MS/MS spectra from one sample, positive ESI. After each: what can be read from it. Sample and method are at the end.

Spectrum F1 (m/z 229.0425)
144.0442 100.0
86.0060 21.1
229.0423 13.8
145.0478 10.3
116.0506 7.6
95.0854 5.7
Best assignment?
Ion C12H9N2OS+, likely [M+H]+ of C12H8N2OS; structure open. Class: Indoles and derivatives. Retention time: 8.2 min.
Candidates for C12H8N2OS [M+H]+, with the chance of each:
- Indothiazinone, O=C(c1nccs1)c1c[nH]c2ccccc12, p=0.30
- O=C(c1cncs1)c1c[nH]c2ccccc12 (in silico), p=0.06
- not listed, p=0.64

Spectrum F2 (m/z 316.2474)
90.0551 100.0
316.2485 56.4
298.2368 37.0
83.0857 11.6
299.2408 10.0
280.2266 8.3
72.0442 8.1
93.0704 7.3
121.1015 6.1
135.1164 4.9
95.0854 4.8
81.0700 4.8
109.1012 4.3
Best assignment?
Level 3: related to the [M+H]+ ion of 3-hydroxytetradecanoyl glycine, CCCCCCCCCCCC(O)CC(=O)NCC(=O)O, with +CH2 (+14.0157 Da). So [M+H]+ of C17H33NO4. Treat the relationship as a lead only. Retention time: 8.6 min.

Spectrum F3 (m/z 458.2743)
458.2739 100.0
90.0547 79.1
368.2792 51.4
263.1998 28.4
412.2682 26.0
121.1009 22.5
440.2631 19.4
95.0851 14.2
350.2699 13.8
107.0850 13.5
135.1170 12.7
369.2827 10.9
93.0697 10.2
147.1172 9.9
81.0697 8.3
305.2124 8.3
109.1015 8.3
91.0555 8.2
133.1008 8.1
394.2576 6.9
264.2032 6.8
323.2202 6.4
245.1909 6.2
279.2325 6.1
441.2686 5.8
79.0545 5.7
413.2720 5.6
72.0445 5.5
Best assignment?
Ion C23H40NO8+, likely [M+H]+ of C23H39NO8; structure open. Retention time: 9.0 min.

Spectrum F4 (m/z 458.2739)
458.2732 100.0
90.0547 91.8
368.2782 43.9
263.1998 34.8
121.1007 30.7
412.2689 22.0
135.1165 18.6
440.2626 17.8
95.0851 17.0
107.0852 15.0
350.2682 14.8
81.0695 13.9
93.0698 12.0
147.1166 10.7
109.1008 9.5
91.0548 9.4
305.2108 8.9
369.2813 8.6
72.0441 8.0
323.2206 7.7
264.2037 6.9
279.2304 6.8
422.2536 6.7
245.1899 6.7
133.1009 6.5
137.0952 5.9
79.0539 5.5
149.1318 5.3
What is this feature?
Ion C23H40NO8+, likely [M+H]+ of C23H39NO8; structure open. Retention time: 9.0 min.

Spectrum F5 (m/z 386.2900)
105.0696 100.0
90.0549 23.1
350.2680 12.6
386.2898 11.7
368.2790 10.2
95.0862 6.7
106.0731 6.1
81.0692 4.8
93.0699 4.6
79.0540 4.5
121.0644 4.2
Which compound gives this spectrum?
Ion C21H40NO5+, likely [M+H]+ of C21H39NO5; structure open. Retention time: 9.0 min.

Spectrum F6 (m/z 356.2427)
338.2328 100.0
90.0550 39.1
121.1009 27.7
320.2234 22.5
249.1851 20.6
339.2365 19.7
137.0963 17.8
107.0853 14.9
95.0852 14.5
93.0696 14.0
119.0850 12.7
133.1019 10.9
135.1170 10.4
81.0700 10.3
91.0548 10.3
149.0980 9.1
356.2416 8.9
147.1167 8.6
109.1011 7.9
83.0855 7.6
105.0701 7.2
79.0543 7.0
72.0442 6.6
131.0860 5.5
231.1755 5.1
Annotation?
Ion C19H34NO5+, likely [M+H]+ of C19H33NO5; structure open. Retention time: 9.1 min.

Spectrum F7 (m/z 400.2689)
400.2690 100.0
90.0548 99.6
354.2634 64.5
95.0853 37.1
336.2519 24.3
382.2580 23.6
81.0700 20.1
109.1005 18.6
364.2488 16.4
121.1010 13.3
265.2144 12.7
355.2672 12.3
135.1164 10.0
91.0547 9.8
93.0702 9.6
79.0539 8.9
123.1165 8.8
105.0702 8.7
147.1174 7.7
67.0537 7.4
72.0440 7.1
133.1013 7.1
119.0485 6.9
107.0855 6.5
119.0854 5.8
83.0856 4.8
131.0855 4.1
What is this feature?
Ion C21H38NO6+, likely [M+H]+ of C21H37NO6; structure open. Retention time: 9.1 min.

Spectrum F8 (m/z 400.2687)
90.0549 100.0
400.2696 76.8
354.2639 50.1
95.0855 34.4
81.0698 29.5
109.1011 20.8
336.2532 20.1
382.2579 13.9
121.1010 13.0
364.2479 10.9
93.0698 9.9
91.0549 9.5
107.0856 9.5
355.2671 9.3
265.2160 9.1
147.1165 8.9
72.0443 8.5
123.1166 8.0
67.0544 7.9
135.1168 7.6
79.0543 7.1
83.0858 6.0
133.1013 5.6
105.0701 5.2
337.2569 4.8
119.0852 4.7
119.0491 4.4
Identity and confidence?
Ion C21H38NO6+, likely [M+H]+ of C21H37NO6; structure open. Retention time: 9.2 min.

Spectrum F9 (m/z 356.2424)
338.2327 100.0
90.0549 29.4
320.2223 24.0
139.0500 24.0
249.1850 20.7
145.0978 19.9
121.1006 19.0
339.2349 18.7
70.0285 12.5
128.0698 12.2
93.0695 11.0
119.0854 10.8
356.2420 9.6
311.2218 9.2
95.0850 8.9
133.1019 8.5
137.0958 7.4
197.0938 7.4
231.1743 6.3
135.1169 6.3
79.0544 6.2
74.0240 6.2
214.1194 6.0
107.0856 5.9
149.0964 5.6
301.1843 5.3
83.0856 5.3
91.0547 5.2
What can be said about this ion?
Ion C19H34NO5+, likely [M+H]+ of C19H33NO5; structure open. Retention time: 9.2 min.

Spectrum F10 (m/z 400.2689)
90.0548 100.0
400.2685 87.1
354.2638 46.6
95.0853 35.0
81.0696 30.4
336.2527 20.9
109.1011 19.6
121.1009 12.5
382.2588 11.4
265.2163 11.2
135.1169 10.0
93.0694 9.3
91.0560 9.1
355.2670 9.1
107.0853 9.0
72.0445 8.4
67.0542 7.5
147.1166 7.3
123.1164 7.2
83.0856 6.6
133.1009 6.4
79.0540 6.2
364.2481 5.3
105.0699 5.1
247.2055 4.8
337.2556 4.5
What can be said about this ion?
Ion C21H38NO6+, likely [M+H]+ of C21H37NO6; structure open. Retention time: 9.2 min.

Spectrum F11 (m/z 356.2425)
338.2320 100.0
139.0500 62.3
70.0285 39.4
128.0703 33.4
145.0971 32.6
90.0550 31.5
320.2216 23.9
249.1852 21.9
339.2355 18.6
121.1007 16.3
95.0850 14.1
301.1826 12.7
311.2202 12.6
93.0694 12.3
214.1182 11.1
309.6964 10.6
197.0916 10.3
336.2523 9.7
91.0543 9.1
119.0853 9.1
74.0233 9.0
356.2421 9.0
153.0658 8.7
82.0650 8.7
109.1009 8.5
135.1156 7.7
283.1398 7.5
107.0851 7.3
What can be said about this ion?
Ion C19H34NO5+, likely [M+H]+ of C19H33NO5; structure open. Retention time: 9.2 min.

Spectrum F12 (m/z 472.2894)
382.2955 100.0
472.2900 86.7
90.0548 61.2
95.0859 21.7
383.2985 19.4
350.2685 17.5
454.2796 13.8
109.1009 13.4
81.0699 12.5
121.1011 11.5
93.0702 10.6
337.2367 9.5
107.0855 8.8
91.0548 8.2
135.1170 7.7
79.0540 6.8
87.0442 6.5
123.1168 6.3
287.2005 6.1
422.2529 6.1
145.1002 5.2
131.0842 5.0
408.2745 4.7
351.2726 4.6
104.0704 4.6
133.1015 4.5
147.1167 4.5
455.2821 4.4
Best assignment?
Ion C24H42NO8+, likely [M+H]+ of C24H41NO8; structure open. Class: Carboxylic acids and derivatives. Retention time: 9.3 min.

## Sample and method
Source: Burkholderia cenocepacia
Mass spectrometer: impact II
Sample metadata: medium: M9 minimal medium; extract: C18 SPE; strain: K56-2; method: positive mode, impact II; genotype: hmgA mutant (pyomelanin-producing)
Dataset: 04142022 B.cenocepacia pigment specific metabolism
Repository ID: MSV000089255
